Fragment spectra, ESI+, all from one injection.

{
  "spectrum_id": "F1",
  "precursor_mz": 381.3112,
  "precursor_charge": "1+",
  "peakList": [[105.0689, 105, "C8H9+"], [123.0798, 132, "C8H11O+"], [135.0807, 236, "C9H11O+"], [145.1012, 107, "C11H13+"], [147.0797, 90, "C10H11O+"], [149.0958, 140, "C10H13O+"], [151.0752, 788, "C9H11O2+"], [159.1169, 94, "C12H15+"], [163.0752, 601, "C10H11O2+"], [163.1106, 119, "C11H15O+"], [164.0747, 103], [165.0916, 153], [175.1130, 174], [177.0894, 98], [178.0875, 104], [191.1062, 111, "C12H15O2+"], [229.1943, 143], [247.2049, 233, "C17H27O+"], [257.1901, 129], [275.2005, 425], [276.2037, 86], [292.2265, 311, "C18H30NO2+ (loss of C4H11NO)"], [346.2732, 999, "C22H36NO2+ (loss of H2O + NH3)"], [347.2759, 184], [350.3051, 105], [363.2998, 757, "C22H39N2O2+ (loss of H2O)"], [364.3018, 143], [381.3091, 91, "C22H41N2O3+ (precursor)"]]
}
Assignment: Best ion formula, uncertain: C22H41N2O3+. Estimated probability 0.55. RT 5.2 min.

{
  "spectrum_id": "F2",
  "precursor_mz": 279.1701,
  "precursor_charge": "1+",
  "peakList": [[91.0539, 121, "C7H7+"], [95.0849, 58, "C7H11+"], [103.0541, 196, "C8H7+"], [105.0718, 61], [117.0700, 85, "C9H9+"], [118.0737, 43], [120.0809, 999, "C8H10N+"], [121.0841, 92], [179.0843, 61, "C14H11+"], [191.0838, 79], [203.0862, 45], [205.1002, 52], [233.1316, 89]]
}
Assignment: Ion C15H23N2O3+, likely [M+H]+ of C15H22N2O3; structure open. Estimated probability 0.96. RT 3.6 min.

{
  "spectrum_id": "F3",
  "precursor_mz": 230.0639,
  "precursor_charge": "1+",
  "peakList": [[103.0536, 36, "C8H7+"], [115.0569, 41], [117.0697, 63, "C9H9+"], [127.0537, 101, "C10H7+"], [128.0620, 793, "C10H8+•"], [129.0661, 161], [144.0550, 79], [145.0648, 355, "C10H9O+ (loss of C3H3NS)"], [146.0191, 63], [155.0512, 80], [156.0550, 45], [159.0253, 39, "C10H7S+ (loss of C3H5NO)"], [160.0355, 35], [161.0419, 500, "C10H9S+ (loss of C3H3NO)"], [162.0468, 44], [168.0802, 66, "C12H10N+ (loss of CH2OS)"], [171.0268, 178], [186.0390, 58], [189.0369, 506, "C11H9OS+ (loss of C2H3N)"], [190.0418, 80], [191.0373, 36], [196.0742, 38, "C13H10NO+ (loss of H2S)"], [197.0849, 44], [214.0340, 45], [215.0400, 445, "C12H9NOS+•"], [216.0420, 86], [217.0350, 56], [230.0633, 999, "C13H12NOS+ (precursor)"]]
}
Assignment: Composition C13H12NOS+; not identified further. Estimated probability 0.97. RT 5.2 min.

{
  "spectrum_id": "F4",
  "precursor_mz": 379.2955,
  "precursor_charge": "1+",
  "peakList": [[93.0695, 93, "C7H9+"], [95.0854, 164, "C7H11+"], [97.0659, 104], [109.0997, 115], [113.0576, 100], [119.0857, 191, "C9H11+"], [121.1005, 97, "C9H13+"], [129.0700, 120, "C10H9+"], [133.1001, 134, "C10H13+"], [143.0849, 98, "C11H11+"], [147.0803, 129, "C10H11O+"], [147.1169, 135, "C11H15+"], [152.1074, 94, "C9H14NO+"], [171.1168, 124, "C13H15+"], [194.1179, 146, "C11H16NO2+"], [196.0962, 98, "C10H14NO3+"], [206.1160, 95, "C12H16NO2+"], [227.1791, 127], [245.1902, 106, "C17H25O+"], [255.1756, 106], [263.2002, 112, "C17H27O2+"], [273.1848, 98], [344.2564, 296, "C22H34NO2+ (loss of H2O + NH3)"], [345.2604, 94], [361.2832, 255, "C22H37N2O2+ (loss of H2O)"], [362.2689, 403, "C22H36NO3+ (loss of NH3)"], [363.2729, 115], [379.2951, 999, "C22H39N2O3+ (precursor)"]]
}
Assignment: Composition C22H39N2O3+; not identified further. Estimated probability 0.98. RT 4.8 min.

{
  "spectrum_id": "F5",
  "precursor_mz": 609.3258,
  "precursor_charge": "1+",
  "peakList": [[116.0680, 135], [120.0786, 266], [180.1004, 130], [204.0710, 136], [251.1505, 125], [263.1404, 265, "C17H17N3+•"], [290.1349, 122], [293.1546, 136], [299.1399, 262, "C20H17N3+•"], [301.1487, 172, "C12H21N4O5+"], [329.1490, 123, "C18H21N2O4+"], [331.1696, 143, "C23H23O2+"], [343.1621, 197, "C16H25NO7+•"], [344.1703, 182, "C16H26NO7+"], [358.1445, 133], [359.1591, 999, "C19H23N2O5+"], [360.1632, 218], [394.2077, 177, "C20H30N2O6+•"], [456.2472, 123, "C25H34N3O5+"], [466.2310, 976, "C26H32N3O5+"], [467.2398, 570], [468.2420, 188], [482.2294, 132, "C31H32NO4+"], [484.2421, 145, "C26H34N3O6+"], [485.2447, 247], [486.2537, 129], [498.2194, 132], [591.3115, 158]]
}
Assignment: Ion C33H45N4O7+, likely [M+H]+ of C33H44N4O7; structure open. Estimated probability 0.92. RT 4.0 min.

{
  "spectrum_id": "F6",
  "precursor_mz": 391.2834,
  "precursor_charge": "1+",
  "peakList": [[107.0852, 238, "C8H11+"], [119.0856, 313, "C9H11+"], [121.1018, 264, "C9H13+"], [133.1004, 324, "C10H13+"], [135.0804, 285, "C9H11O+"], [135.1171, 255, "C10H15+"], [145.1009, 290, "C11H13+"], [147.0803, 270, "C10H11O+"], [147.1156, 425, "C11H15+"], [157.1017, 253], [159.1167, 564, "C12H15+"], [161.0966, 355], [163.0754, 338, "C10H11O2+"], [171.1177, 305], [175.1136, 462], [175.1469, 271, "C13H19+"], [187.1481, 296, "C14H19+"], [199.1469, 215, "C15H19+"], [227.1784, 277, "C17H23+"], [255.1711, 311], [273.1853, 320], [330.2430, 477], [337.2532, 236], [355.2631, 999, "C24H35O2+ (loss of 2 H2O)"], [356.2642, 253], [359.2663, 320], [373.2732, 222, "C24H37O3+ (loss of H2O)"], [377.2791, 499]]
}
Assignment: Composition C24H39O4+; not identified further. Estimated probability 1.00. RT 4.8 min.
Structure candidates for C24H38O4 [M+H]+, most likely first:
  3a,7k-chenodeoxy-cholic-acid, CC(CCC(=O)O)C1CCC2C3C(=O)CC4CC(O)CCC4(C)C3CCC12C 4%
  7alpha-hydroxy-3-oxo-5beta-cholan-24-oate, CC(CCC(=O)O)C1CCC2C3C(O)CC4CC(=O)CCC4(C)C3CCC12C 3%
  12alpha-hydroxy-3-oxo-5beta-cholan-24-oate, CC(CCC(=O)O)C1CCC2C3CCC4CC(=O)CCC4(C)C3CC(O)C12C 3%
  none of these 90%

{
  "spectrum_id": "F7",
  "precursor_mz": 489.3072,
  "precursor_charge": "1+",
  "peakList": [[86.0962, 203, "C5H12N+"], [116.0703, 229, "C5H10NO2+"], [120.0806, 561, "C8H10N+"], [121.0835, 63], [229.1539, 142, "C11H21N2O3+"], [233.1649, 999, "C14H21N2O+"], [234.1678, 155], [261.1594, 408, "C15H21N2O2+"], [262.1641, 59]]
}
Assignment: Composition C26H41N4O5+; not identified further. Likely class: Polypeptides. Estimated probability 1.00. RT 3.9 min.

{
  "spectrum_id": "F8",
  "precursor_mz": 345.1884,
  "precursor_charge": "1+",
  "peakList": [[273.1673, 999, "C12H26NaO5+ (loss of C3H4O2)"], [274.1705, 109], [345.1879, 601, "C15H30NaO7+ (precursor)"]]
}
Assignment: Ion C15H30NaO7+, likely [M+Na]+ of C15H30O7; structure open. Estimated probability 0.98. RT 3.8 min.
Structure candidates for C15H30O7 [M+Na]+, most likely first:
  CC(O)COC(C)COC(C)COC(C)COCCC(=O)O 22%
  CC(O)COC(C)COC(C)COC(C)COC(C)C(=O)O (in silico) 12%
  CCCCOCCOCCOCCOCCOCCC(=O)O 7%
  none of these 59%

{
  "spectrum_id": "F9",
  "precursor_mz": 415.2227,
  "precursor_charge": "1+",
  "peakList": [[86.0952, 41, "C5H12N+"], [107.0489, 384, "C7H7O+"], [108.0539, 67], [120.0800, 118, "C8H10N+"], [121.0630, 53], [135.1141, 40], [137.0592, 929, "C8H9O2+"], [138.0617, 123], [149.0606, 135], [159.0918, 148, "C10H11N2+"], [178.0867, 48, "C10H12NO2+"], [179.0701, 227, "C10H11O3+"], [182.1187, 41], [220.1332, 932, "C13H18NO2+"], [221.1373, 125], [229.1539, 67, "C11H21N2O3+"], [237.1592, 521, "C13H21N2O2+"], [238.1635, 82], [250.1436, 999, "C14H20NO3+"], [251.1469, 133], [267.1701, 464, "C14H23N2O3+"], [268.1729, 97], [377.2808, 60], [413.2521, 94], [415.2179, 94, "C23H31N2O5+ (precursor)"]]
}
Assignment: Ion C23H31N2O5+, likely [M+H]+ of C23H30N2O5; structure open. Likely class: Phenols. Estimated probability 0.96. RT 3.7 min.
Structure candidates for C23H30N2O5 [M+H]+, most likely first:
  COc1cc(CCC(=O)NCCCCNC(=O)CCc2ccc(O)cc2)ccc1O (in silico) 20%
  none of these 80%

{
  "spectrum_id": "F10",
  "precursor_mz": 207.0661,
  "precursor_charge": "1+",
  "peakList": [[78.0498, 78], [89.0385, 380, "C7H5+"], [90.0532, 68], [91.0555, 104], [97.9916, 87], [105.0322, 83, "C7H5O+"], [106.0382, 148], [115.0086, 94], [117.0329, 999, "C8H5O+ (loss of C3H6O3)"], [118.0409, 107, "C8H6O+•"], [121.0640, 96, "C8H9O+ (loss of C3H2O3)"], [130.9996, 74], [133.9979, 64], [134.0363, 371, "C8H6O2+•"], [135.0410, 146], [145.0284, 534, "C9H5O2+ (loss of C2H6O2)"], [146.0302, 104], [147.0428, 110, "C9H7O2+ (loss of C2H4O2)"], [149.0270, 113], [149.0604, 461], [150.0640, 96], [163.0534, 71], [167.0700, 65], [174.0913, 65], [177.0548, 376, "C10H9O3+ (loss of CH2O)"], [179.0325, 119, "C9H7O4+ (loss of C2H4)"], [191.0578, 86], [194.0620, 85]]
}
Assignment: Composition C11H11O4+; not identified further. Estimated probability 0.99. RT 4.3 min.

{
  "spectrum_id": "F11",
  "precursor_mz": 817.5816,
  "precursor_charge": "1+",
  "peakList": [[159.1167, 56, "C12H15+"], [337.2515, 106, "C24H33O+"], [355.2635, 999, "C24H35O2+"], [356.2664, 229], [373.2741, 576, "C24H37O3+"], [374.2761, 145]]
}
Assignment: Composition C48H81O10+; not identified further. Estimated probability 1.00. RT 4.8 min.
Structure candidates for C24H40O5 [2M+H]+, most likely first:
  cholic acid, CC(CCC(=O)O)C1CCC2C3C(O)CC4CC(O)CCC4(C)C3CC(O)C12C 30%
  none of these 70%

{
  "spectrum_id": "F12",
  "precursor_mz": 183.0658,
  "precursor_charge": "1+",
  "peakList": [[89.9401, 55], [91.0549, 183, "C7H7+ (loss of C2H4O4)"], [95.0619, 50], [97.9677, 113], [100.9358, 61], [109.0643, 227, "C7H9O+ (loss of C2H2O3)"], [110.0674, 66], [111.9609, 70], [115.9718, 59], [119.0474, 205], [120.0469, 53], [123.0435, 999, "C7H7O2+ (loss of C2H4O2)"], [123.0658, 50], [124.0493, 71], [125.0244, 78], [126.0513, 50], [129.0666, 52], [133.9784, 108], [136.9319, 63], [137.0591, 271, "C8H9O2+ (loss of CH2O2)"], [139.9916, 50], [140.9623, 50], [146.9778, 59], [147.0501, 53], [149.9937, 52], [156.9432, 52], [170.9605, 62], [175.1237, 58]]
}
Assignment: Composition C9H11O4+; not identified further. Estimated probability 0.99. RT 1.1 min.

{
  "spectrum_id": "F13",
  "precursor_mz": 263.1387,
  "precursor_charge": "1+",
  "peakList": [[70.9881, 51], [93.0567, 46], [93.0702, 48, "C7H9+"], [103.0534, 222, "C8H7+"], [104.0533, 61], [116.0714, 284], [117.0770, 45], [117.8375, 47], [118.9949, 41], [120.0811, 999, "C8H10N+"], [121.0816, 122], [121.0981, 62], [124.0084, 41], [132.0431, 44, "C8H6NO+"], [133.0974, 44, "C5H13N2O2+"], [134.1062, 44], [136.0423, 48], [136.0771, 81], [140.0151, 45], [145.0279, 62, "C9H5O2+"], [149.0555, 58], [150.9472, 42], [157.9934, 49], [185.0063, 41], [190.1275, 44], [208.0440, 48], [221.0590, 78], [247.0702, 41]]
}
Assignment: Ion C14H19N2O3+, likely [M+H]+ of C14H18N2O3; structure open. Likely class: Carboxylic acids and derivatives. Estimated probability 0.97. RT 2.2 min.

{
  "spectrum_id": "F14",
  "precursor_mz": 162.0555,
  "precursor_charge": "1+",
  "peakList": [[77.0395, 57], [89.0385, 494, "C7H5+ (loss of C2H3NO2)"], [90.0402, 57], [91.0533, 98, "C7H7+ (loss of C2HNO2)"], [101.0196, 60], [104.0482, 47, "C7H6N+ (loss of C2H2O2)"], [105.0582, 46], [106.0652, 46, "C7H8N+ (loss of C2O2)"], [107.0483, 244, "C7H7O+ (loss of C2HNO)"], [109.0262, 61], [115.0442, 53], [116.0493, 999, "C8H6N+ (loss of CH2O2)"], [117.0555, 195], [119.0182, 157], [126.0322, 69], [127.0416, 51], [128.0522, 47], [133.0520, 105, "C8H7NO+•"], [134.0598, 268, "C8H8NO+ (loss of CO)"], [142.0635, 48], [143.0354, 60], [144.0438, 705, "C9H6NO+ (loss of H2O)"], [144.0809, 79], [145.0505, 178], [146.0589, 53], [148.0063, 93], [148.0380, 85, "C8H6NO2+ (loss of CH2)"], [162.0544, 378, "C9H8NO2+ (precursor)"]]
}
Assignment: Composition C9H8NO2+; not identified further. Likely class: Quinolines and derivatives. Estimated probability 1.00. RT 1.6 min.

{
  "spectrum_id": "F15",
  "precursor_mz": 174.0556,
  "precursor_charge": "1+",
  "peakList": [[91.0540, 120, "C7H7+ (loss of C3HNO2)"], [101.0389, 42, "C8H5+ (loss of C2H3NO2)"], [104.0492, 220, "C7H6N+ (loss of C3H2O2)"], [117.0567, 124, "C8H7N+•"], [118.0643, 71, "C8H8N+ (loss of C2O2)"], [128.0489, 999, "C9H6N+ (loss of CH2O2)"], [129.0524, 138], [132.0440, 383, "C8H6NO+ (loss of C2H2O)"], [133.0494, 49], [146.0602, 417, "C9H8NO+ (loss of CO)"], [147.0628, 70]]
}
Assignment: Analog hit: (2-oxo-2,3-dihydro-1H-indol-3-yl)acetic acid | O=C(O)CC1C(O)=Nc2ccccc21 | [M+H]+ | delta -18.0106 | -H2O. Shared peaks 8, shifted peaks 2. That gives C10H8NO2+. Likely change: water lost: an anhydro form, or an in-source dehydration ion of the same compound. The link is tentative. RT 2.6 min.

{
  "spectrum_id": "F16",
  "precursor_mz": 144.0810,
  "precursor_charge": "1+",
  "peakList": [[89.0381, 113, "C7H5+ (loss of C3H5N)"], [90.0462, 40], [91.0535, 190, "C7H7+ (loss of C3H3N)"], [92.0592, 68], [102.0446, 68], [103.0529, 157, "C8H7+ (loss of C2H3N)"], [115.0546, 999, "C9H7+ (loss of CH3N)"], [116.0606, 308], [117.0566, 682, "C8H7N+•"], [118.0647, 89], [127.0539, 133, "C10H7+ (loss of NH3)"], [128.0523, 102], [142.0654, 227], [144.0800, 536, "C10H10N+ (precursor)"]]
}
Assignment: Composition C10H10N+; not identified further. Estimated probability 1.00. RT 1.2 min.

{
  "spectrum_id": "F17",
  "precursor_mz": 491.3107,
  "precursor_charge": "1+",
  "peakList": [[84.0808, 235, "C5H10N+"], [109.0995, 181], [128.0710, 347, "C6H10NO2+"], [128.1071, 310, "C7H14NO+"], [130.0863, 568, "C6H12NO2+"], [147.1142, 204], [166.1573, 315], [183.1846, 465, "C11H23N2+"], [192.1374, 237, "C12H18NO+"], [201.1255, 165], [210.1479, 225, "C12H20NO2+"], [234.1478, 216, "C14H20NO2+"], [255.1690, 999, "C13H23N2O3+"], [259.1404, 187], [304.1541, 227, "C17H22NO4+"], [327.1947, 421, "C21H27O3+"], [328.1977, 217, "C16H28N2O5+•"], [342.2096, 256], [360.2147, 283, "C21H30NO4+"], [376.2258, 164, "C25H30NO2+"], [404.2288, 377, "C22H32N2O5+•"], [405.2366, 420, "C22H33N2O5+ (loss of C5H10O)"], [410.2675, 204, "C26H36NO3+ (loss of CH7NO3)"], [428.2799, 195, "C26H38NO4+ (loss of CH5NO2)"], [445.3059, 175, "C26H41N2O4+ (loss of CH2O2)"], [473.3005, 695, "C27H41N2O5+ (loss of H2O)"], [474.3020, 400], [491.3077, 267, "C27H43N2O6+ (precursor)"]]
}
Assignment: Best ion formula, uncertain: C27H43N2O6+. Estimated probability 0.69. RT 5.0 min.

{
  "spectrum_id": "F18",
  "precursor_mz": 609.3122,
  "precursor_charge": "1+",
  "peakList": [[116.0702, 557, "C5H10NO2+"], [120.0803, 489, "C8H10N+"], [152.0709, 112, "C8H10NO2+"], [170.0815, 322, "C8H12NO3+"], [187.1449, 157], [188.0912, 222, "C8H14NO4+"], [206.1021, 905, "C8H16NO5+"], [207.1058, 200], [215.1390, 110, "C10H19N2O3+"], [221.1292, 327], [222.1268, 116, "C16H16N+"], [239.1378, 183, "C12H19N2O3+"], [249.1219, 434, "C13H17N2O3+"], [253.1552, 153], [263.1392, 999, "C14H19N2O3+"], [265.1541, 755, "C14H21N2O3+"], [266.1570, 160], [267.1320, 145, "C13H19N2O4+"], [281.1506, 107, "C17H19N3O+•"], [283.1650, 432, "C14H23N2O4+"], [284.1699, 130], [293.1492, 448, "C15H21N2O4+"], [301.1760, 430, "C14H25N2O5+"], [311.1590, 328, "C15H23N2O5+"], [319.1853, 531, "C14H27N2O6+"], [329.1685, 189, "C15H25N2O6+"], [347.1826, 133, "C18H25N3O4+•"], [440.2140, 235, "C21H32N2O8+•"]]
}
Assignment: Ion C29H45N4O10+, likely [M+H]+ of C29H44N4O10; structure open. Estimated probability 0.90. RT 3.4 min.

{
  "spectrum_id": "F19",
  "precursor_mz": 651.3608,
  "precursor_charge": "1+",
  "peakList": [[116.0705, 202, "C5H10NO2+"], [212.1285, 259], [229.1549, 277, "C11H21N2O3+"], [230.1392, 118], [233.1643, 167, "C14H21N2O+"], [261.1598, 187, "C15H21N2O2+"], [264.1233, 851, "C14H18NO4+"], [265.1259, 148], [282.1335, 363, "C14H20NO5+"], [311.1751, 716, "C19H23N2O2+"], [312.1786, 158], [339.1701, 418, "C20H23N2O3+"], [341.1861, 822, "C20H25N2O3+"], [342.1886, 177], [359.1967, 999, "C20H27N2O4+"], [360.1993, 254], [369.1806, 474, "C21H25N2O4+"], [370.1819, 120], [377.2061, 368, "C20H29N2O5+"], [387.1909, 604, "C21H27N2O5+"], [388.1942, 167], [405.2011, 257, "C21H29N2O6+"], [452.2530, 310, "C28H36O5+•"], [482.2642, 316, "C29H38O6+•"], [483.2658, 131], [500.2732, 289, "C27H38N3O6+"], [567.3146, 123], [597.3278, 125, "C32H45N4O7+ (loss of 3 H2O)"]]
}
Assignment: Ion C32H51N4O10+, likely [M+H]+ of C32H50N4O10; structure open. Estimated probability 0.94. RT 3.8 min.
Structure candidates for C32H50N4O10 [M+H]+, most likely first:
  CC(C)CC(NC(=O)C(Cc1ccccc1)NCC(=O)C(O)C(O)C(O)CO)C(=O)NC(CC(C)C)C(=O)N1CCCC1C(=O)O (in silico) 18%
  none of these 82%

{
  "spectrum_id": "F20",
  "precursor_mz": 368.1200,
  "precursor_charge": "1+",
  "peakList": [[110.0698, 182], [120.0803, 75, "C8H10N+"], [136.0617, 256, "C5H6N5+"], [137.0590, 63, "C8H9O2+"], [149.0627, 58], [155.1230, 55], [156.0738, 54], [158.0887, 50], [162.0545, 86, "C9H8NO2+"], [162.0760, 372], [163.0806, 85], [168.0771, 58, "C7H10N3O2+"], [178.1336, 69, "C10H16N3+"], [188.0569, 346, "C8H6N5O+"], [188.0935, 54], [192.0526, 240, "C9H8N2O3+•"], [197.1035, 50, "C8H13N4O2+"], [206.0696, 172], [207.0694, 51], [207.1108, 54], [209.1465, 49], [216.0502, 88], [223.1560, 159], [227.0995, 57], [234.0623, 213], [235.0530, 54], [239.0934, 57], [252.0720, 999, "C9H10N5O4+"]]
}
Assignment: Ion C14H18N5O7+, likely [M+H]+ of C14H17N5O7; structure open. Likely class: Purine nucleosides. Estimated probability 0.94. RT 0.8 min.
Structure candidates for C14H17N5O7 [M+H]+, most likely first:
  O=C(O)CC(Nc1ncnc2c1ncn2C1CC(O)C(CO)O1)C(=O)O (in silico) 22%
  none of these 78%

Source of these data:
Organism or sample type: Mus musculus
MS platform: maXis
Study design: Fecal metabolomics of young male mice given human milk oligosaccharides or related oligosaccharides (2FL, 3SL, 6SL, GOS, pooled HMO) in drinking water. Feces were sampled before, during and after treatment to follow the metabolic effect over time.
Material: feces
Method: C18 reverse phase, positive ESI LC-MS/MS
Time: day after treatment: d11
Treatment: drinking water only (control)
Treatment stage: Post-treatment
Keywords: Metabolomics
